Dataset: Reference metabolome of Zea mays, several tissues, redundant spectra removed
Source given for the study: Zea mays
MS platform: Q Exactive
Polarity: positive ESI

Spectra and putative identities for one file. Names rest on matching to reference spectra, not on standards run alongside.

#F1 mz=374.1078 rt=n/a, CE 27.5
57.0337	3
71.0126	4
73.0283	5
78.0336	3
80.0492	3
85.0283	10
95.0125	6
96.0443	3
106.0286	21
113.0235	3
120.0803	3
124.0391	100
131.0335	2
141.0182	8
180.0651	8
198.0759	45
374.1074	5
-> Ion formula C15H20NO10+; adduct and structure open. Class: Organooxygen compounds.
Peak formulas, by exact mass: 374.1074 precursor; 198.0759 C9H12NO4+; 180.0651 C9H10NO3+; 141.0182 C6H5O4+; 124.0391 C6H6NO2+; 106.0286 C6H4NO+; 95.0125 C5H3O2+; 85.0283 C4H5O2+; 73.0283 C3H5O2+; 71.0126 C3H3O2+

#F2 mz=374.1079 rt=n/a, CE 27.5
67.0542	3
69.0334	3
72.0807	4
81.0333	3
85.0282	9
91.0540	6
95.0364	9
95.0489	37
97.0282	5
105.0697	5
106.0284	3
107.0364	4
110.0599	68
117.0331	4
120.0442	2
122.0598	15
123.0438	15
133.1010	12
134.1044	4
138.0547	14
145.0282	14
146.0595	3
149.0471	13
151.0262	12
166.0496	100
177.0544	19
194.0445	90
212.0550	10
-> Ion formula C15H20NO10+; adduct and structure open. Class: Organooxygen compounds.
Peak formulas, by exact mass: 212.0550 C9H10NO5+; 194.0445 C9H8NO4+; 177.0544 C10H9O3+; 166.0496 C8H8NO3+; 151.0262 C7H5NO3+•; 149.0471 C8H7NO2+•; 145.0282 C9H5O2+; 138.0547 C7H8NO2+; 133.1010 C10H13+; 123.0438 C7H7O2+; 122.0598 C7H8NO+; 117.0331 C8H5O+; 110.0599 C6H8NO+; 105.0697 C8H9+; 97.0282 C5H5O2+; 95.0489 C6H7O+; 91.0540 C7H7+; 85.0282 C4H5O2+

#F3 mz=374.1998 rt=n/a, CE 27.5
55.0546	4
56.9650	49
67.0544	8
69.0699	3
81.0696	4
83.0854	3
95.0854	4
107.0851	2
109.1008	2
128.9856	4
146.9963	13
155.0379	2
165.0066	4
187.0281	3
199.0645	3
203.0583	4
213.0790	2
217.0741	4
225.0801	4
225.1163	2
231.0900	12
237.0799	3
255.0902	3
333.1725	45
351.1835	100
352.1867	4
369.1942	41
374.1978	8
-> Unknown.

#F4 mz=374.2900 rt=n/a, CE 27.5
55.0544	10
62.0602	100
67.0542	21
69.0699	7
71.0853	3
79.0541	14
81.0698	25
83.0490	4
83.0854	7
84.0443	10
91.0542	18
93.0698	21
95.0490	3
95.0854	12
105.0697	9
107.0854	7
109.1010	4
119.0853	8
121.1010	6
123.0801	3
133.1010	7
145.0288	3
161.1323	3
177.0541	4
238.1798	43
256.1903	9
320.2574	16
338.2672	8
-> Ion C20H40NO5+, likely [M+H]+ of C20H39NO5; structure open. Class: Organonitrogen compounds.
Peak formulas, by exact mass: 320.2574 C20H34NO2+; 256.1903 C14H26NO3+; 133.1010 C10H13+; 121.1010 C9H13+; 119.0853 C9H11+; 107.0854 C8H11+; 105.0697 C8H9+; 95.0854 C7H11+; 93.0698 C7H9+; 91.0542 C7H7+; 84.0443 C4H6NO+; 83.0854 C6H11+; 81.0698 C6H9+; 79.0541 C6H7+; 69.0699 C5H9+; 67.0542 C5H7+; 62.0602 C2H8NO+; 55.0544 C4H7+

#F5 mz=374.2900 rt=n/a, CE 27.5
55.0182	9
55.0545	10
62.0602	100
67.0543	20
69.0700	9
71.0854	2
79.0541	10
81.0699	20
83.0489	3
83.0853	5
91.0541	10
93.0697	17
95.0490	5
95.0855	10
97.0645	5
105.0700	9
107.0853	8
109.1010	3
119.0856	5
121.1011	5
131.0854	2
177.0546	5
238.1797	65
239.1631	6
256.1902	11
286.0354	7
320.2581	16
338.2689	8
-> Ion C20H40NO5+, likely [M+H]+ of C20H39NO5; structure open. Class: Organonitrogen compounds.
Peak formulas, by exact mass: 338.2689 C20H36NO3+; 320.2581 C20H34NO2+; 256.1902 C14H26NO3+; 121.1011 C9H13+; 119.0856 C9H11+; 107.0853 C8H11+; 105.0700 C8H9+; 97.0645 C6H9O+; 95.0855 C7H11+; 95.0490 C6H7O+; 93.0697 C7H9+; 91.0541 C7H7+; 83.0853 C6H11+; 81.0699 C6H9+; 79.0541 C6H7+; 69.0700 C5H9+; 67.0543 C5H7+; 62.0602 C2H8NO+; 55.0545 C4H7+; 55.0182 C3H3O+

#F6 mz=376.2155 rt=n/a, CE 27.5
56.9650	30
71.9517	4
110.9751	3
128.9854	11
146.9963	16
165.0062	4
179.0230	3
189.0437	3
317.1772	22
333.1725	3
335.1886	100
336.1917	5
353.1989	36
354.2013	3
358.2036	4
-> Unknown.

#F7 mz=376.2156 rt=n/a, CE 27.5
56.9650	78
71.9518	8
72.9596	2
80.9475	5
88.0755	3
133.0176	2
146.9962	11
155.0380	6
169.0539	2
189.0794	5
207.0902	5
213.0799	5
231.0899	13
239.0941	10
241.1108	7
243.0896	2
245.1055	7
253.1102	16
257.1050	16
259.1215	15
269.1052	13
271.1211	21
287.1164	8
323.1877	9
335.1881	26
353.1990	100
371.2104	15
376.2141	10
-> Unassigned.

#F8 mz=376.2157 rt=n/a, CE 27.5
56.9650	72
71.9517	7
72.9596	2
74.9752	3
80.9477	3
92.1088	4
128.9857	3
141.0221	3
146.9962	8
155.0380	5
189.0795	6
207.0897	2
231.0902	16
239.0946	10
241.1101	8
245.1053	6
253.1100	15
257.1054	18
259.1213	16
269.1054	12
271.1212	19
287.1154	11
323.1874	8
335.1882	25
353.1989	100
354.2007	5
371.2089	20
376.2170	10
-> No confident match or formula.

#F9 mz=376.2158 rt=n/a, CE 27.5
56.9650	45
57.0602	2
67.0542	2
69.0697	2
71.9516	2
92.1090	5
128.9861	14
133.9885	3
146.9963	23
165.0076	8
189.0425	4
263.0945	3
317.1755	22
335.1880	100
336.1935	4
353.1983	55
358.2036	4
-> No confident match or formula.

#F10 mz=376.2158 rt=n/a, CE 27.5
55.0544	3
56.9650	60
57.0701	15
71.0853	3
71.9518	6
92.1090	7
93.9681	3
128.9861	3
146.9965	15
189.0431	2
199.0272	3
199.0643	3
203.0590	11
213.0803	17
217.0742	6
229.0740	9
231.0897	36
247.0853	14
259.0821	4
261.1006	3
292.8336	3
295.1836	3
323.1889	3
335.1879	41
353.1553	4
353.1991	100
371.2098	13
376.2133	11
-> Not annotated.

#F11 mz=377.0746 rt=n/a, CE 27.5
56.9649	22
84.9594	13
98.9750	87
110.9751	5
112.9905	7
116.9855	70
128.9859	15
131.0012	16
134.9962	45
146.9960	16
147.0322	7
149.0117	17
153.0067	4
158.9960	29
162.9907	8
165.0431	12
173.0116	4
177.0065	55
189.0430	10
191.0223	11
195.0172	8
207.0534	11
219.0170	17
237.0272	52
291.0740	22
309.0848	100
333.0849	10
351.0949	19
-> Not annotated.

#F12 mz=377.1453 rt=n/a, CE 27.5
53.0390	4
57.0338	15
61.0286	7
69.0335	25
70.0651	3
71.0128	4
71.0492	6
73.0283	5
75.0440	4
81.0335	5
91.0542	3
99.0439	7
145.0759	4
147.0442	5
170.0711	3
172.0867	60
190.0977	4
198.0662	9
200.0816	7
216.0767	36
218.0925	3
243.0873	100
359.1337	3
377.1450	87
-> [M+H]+, C17H20N4O6, Cc1cc2nc3c(=O)[nH]c(=O)nc-3n(CC(O)C(O)C(O)CO)c2cc1C, Riboflavin [level 2]. (Organoheterocyclic compounds > Pteridines and derivatives).
Peak formulas, by exact mass: 377.1450 precursor; 359.1337 C17H19N4O5+; 243.0873 C12H11N4O2+ (*n1c2nc(=O)[nH]c(=O)c-2nc2cc(C)c(C)cc21); 218.0925 C11H12N3O2+; 216.0767 C11H10N3O2+; 200.0816 C11H10N3O+; 198.0662 C11H8N3O+; 190.0977 C10H12N3O+; 172.0867 C10H10N3+; 170.0711 C10H8N3+; 145.0759 C9H9N2+; 99.0439 C5H7O2+; 81.0335 C5H5O+; 75.0440 C3H7O2+; 73.0283 C3H5O2+; 71.0492 C4H7O+; 71.0128 C3H3O2+; 69.0335 C4H5O+; 61.0286 C2H5O2+; 57.0338 C3H5O+; 53.0390 C4H5+

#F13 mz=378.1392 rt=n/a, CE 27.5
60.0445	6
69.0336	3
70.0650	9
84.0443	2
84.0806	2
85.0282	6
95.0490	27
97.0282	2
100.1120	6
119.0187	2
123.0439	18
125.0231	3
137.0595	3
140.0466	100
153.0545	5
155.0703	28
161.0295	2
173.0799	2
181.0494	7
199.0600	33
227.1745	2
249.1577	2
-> Ion formula C15H24NO10+; adduct and structure open. Class: Tannins.
Peak formulas, by exact mass: 199.0600 C9H11O5+; 181.0494 C9H9O4+; 155.0703 C8H11O3+; 153.0545 C8H9O3+; 140.0466 C7H8O3+•; 123.0439 C7H7O2+; 95.0490 C6H7O+; 85.0282 C4H5O2+

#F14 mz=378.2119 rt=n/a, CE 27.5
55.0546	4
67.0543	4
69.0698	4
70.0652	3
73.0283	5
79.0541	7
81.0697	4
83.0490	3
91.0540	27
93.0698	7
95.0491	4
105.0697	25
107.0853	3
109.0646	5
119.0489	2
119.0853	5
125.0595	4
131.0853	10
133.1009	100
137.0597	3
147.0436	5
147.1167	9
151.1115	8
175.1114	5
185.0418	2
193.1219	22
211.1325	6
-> Ion C17H32NO8+, likely [M+NH4]+ of C17H28O8; structure open.
Peak formulas, by exact mass: 211.1325 C12H19O3+; 193.1219 C12H17O2+; 175.1114 C12H15O+; 151.1115 C10H15O+; 147.1167 C11H15+; 147.0436 C9H7O2+; 133.1009 C10H13+; 131.0853 C10H11+; 119.0853 C9H11+; 109.0646 C7H9O+; 105.0697 C8H9+; 93.0698 C7H9+; 91.0540 C7H7+; 81.0697 C6H9+; 79.0541 C6H7+; 73.0283 C3H5O2+; 69.0698 C5H9+

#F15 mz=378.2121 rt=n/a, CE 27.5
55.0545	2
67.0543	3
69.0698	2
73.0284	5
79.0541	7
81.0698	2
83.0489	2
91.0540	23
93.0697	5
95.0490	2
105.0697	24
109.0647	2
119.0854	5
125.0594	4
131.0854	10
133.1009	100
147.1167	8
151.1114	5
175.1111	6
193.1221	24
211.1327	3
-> Ion C17H32NO8+, likely [M+NH4]+ of C17H28O8; structure open.
Peak formulas, by exact mass: 193.1221 C12H17O2+; 175.1111 C12H15O+; 151.1114 C10H15O+; 147.1167 C11H15+; 133.1009 C10H13+; 131.0854 C10H11+; 125.0594 C7H9O2+; 119.0854 C9H11+; 105.0697 C8H9+; 93.0697 C7H9+; 91.0540 C7H7+; 79.0541 C6H7+; 73.0284 C3H5O2+

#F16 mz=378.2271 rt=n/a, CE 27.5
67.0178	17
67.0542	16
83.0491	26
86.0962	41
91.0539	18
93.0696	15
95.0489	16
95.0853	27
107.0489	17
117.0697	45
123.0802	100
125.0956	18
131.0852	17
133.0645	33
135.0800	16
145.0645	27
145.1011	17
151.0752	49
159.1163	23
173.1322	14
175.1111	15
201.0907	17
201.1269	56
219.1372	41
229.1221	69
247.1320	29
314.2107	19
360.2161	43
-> Ion C21H32NO5+, likely [M+H]+ of C21H31NO5; structure open.
Peak formulas, by exact mass: 360.2161 C21H30NO4+; 314.2107 C20H28NO2+; 247.1320 C15H19O3+; 229.1221 C15H17O2+; 219.1372 C14H19O2+; 201.1269 C14H17O+; 201.0907 C13H13O2+; 175.1111 C12H15O+; 173.1322 C13H17+; 159.1163 C12H15+; 151.0752 C9H11O2+; 145.1011 C11H13+; 145.0645 C10H9O+; 135.0800 C9H11O+; 133.0645 C9H9O+; 131.0852 C10H11+; 125.0956 C8H13O+; 123.0802 C8H11O+; 117.0697 C9H9+; 107.0489 C7H7O+; 95.0853 C7H11+; 95.0489 C6H7O+; 93.0696 C7H9+; 91.0539 C7H7+; 86.0962 C5H12N+; 83.0491 C5H7O+; 67.0542 C5H7+; 67.0178 C4H3O+

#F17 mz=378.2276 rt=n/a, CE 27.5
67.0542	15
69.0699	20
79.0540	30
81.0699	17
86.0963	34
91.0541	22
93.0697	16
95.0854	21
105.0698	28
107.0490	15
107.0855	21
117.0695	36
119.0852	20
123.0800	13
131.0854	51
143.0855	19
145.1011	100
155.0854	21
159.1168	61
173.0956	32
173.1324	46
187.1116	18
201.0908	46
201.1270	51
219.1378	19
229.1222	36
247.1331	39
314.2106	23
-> Ion formula C21H32NO5+; adduct and structure open. Class: Prenol lipids.
Peak formulas, by exact mass: 314.2106 C20H28NO2+; 247.1331 C15H19O3+; 229.1222 C15H17O2+; 219.1378 C14H19O2+; 201.1270 C14H17O+; 201.0908 C13H13O2+; 187.1116 C13H15O+; 173.1324 C13H17+; 173.0956 C12H13O+; 159.1168 C12H15+; 155.0854 C12H11+; 145.1011 C11H13+; 143.0855 C11H11+; 131.0854 C10H11+; 123.0800 C8H11O+; 119.0852 C9H11+; 117.0695 C9H9+; 107.0855 C8H11+; 107.0490 C7H7O+; 105.0698 C8H9+; 95.0854 C7H11+; 93.0697 C7H9+; 91.0541 C7H7+; 81.0699 C6H9+; 79.0540 C6H7+; 69.0699 C5H9+; 67.0542 C5H7+

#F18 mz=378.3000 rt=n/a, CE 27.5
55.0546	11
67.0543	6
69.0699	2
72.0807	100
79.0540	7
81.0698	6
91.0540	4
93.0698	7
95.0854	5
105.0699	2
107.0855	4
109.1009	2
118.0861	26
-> Ion formula C23H40NO3+; adduct and structure open. Class: Carboxylic acids and derivatives.
Peak formulas, by exact mass: 118.0861 C5H12NO2+; 95.0854 C7H11+; 93.0698 C7H9+; 81.0698 C6H9+; 79.0540 C6H7+; 72.0807 C4H10N+; 67.0543 C5H7+; 55.0546 C4H7+

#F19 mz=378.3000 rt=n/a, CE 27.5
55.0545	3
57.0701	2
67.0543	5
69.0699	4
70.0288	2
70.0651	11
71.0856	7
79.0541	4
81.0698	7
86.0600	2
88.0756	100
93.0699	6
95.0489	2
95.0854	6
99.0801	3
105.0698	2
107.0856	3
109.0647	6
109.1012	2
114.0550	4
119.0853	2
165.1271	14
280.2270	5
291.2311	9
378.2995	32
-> Ion formula C23H40NO3+; adduct and structure open.
Peak formulas, by exact mass: 378.2995 precursor; 291.2311 C19H31O2+; 280.2270 C17H30NO2+; 165.1271 C11H17O+; 109.0647 C7H9O+; 95.0854 C7H11+; 93.0699 C7H9+; 88.0756 C4H10NO+; 81.0698 C6H9+; 71.0856 C5H11+; 70.0651 C4H8N+; 69.0699 C5H9+; 67.0543 C5H7+

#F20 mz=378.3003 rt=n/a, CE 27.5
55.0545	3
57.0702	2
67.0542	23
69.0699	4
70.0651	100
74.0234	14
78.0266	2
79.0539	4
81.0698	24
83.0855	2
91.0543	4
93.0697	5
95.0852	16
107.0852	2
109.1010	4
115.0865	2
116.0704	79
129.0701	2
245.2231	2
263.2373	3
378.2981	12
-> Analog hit: FA 18:2 amide of leucine | [M+H]+ | delta -16.0313 | -CH4. So [M+H]+ of C23H39NO3. The link is tentative.
Peak formulas, by exact mass: 378.2981 precursor; 116.0704 C5H10NO2+; 109.1010 C8H13+; 107.0852 C8H11+; 95.0852 C7H11+; 93.0697 C7H9+; 91.0543 C7H7+; 83.0855 C6H11+; 81.0698 C6H9+; 79.0539 C6H7+; 70.0651 C4H8N+; 69.0699 C5H9+; 67.0542 C5H7+; 57.0702 C4H9+; 55.0545 C4H7+

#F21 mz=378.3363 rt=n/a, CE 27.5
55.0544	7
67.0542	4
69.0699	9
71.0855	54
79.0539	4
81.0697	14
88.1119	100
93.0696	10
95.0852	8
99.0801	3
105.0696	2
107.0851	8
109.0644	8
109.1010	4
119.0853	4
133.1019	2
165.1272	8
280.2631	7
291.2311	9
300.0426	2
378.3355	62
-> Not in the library, but it fragments like *NCCCCC with * = one 18:3 acyl chain offset by +30.0106 = +CH2O. So [M+H]+ of C24H43NO2. The formula is firmer than the structure.
Peak formulas, by exact mass: 378.3355 precursor; 165.1272 C11H17O+; 133.1019 C10H13+; 119.0853 C9H11+; 109.1010 C8H13+; 109.0644 C7H9O+; 107.0851 C8H11+; 105.0696 C8H9+; 99.0801 C6H11O+; 95.0852 C7H11+; 93.0696 C7H9+; 88.1119 C5H14N+; 81.0697 C6H9+; 79.0539 C6H7+; 71.0855 C5H11+; 69.0699 C5H9+; 67.0542 C5H7+; 55.0544 C4H7+

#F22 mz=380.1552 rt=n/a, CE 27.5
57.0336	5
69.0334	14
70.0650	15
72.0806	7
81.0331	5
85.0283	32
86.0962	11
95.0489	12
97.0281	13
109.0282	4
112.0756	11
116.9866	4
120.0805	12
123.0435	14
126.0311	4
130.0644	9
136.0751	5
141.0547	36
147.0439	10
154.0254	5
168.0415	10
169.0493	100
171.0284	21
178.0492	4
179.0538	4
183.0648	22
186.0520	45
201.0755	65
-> Ion C15H26NO10+, likely [M+NH4]+ of C15H22O10; structure open. Class: Organooxygen compounds.
Peak formulas, by exact mass: 201.0755 C9H13O5+; 186.0520 C8H10O5+•; 183.0648 C9H11O4+; 179.0538 C6H11O6+; 171.0284 C7H7O5+; 169.0493 C8H9O4+; 168.0415 C8H8O4+•; 147.0439 C9H7O2+; 141.0547 C7H9O3+; 123.0435 C7H7O2+; 109.0282 C6H5O2+; 97.0281 C5H5O2+; 95.0489 C6H7O+; 85.0283 C4H5O2+; 81.0331 C5H5O+; 69.0334 C4H5O+; 57.0336 C3H5O+
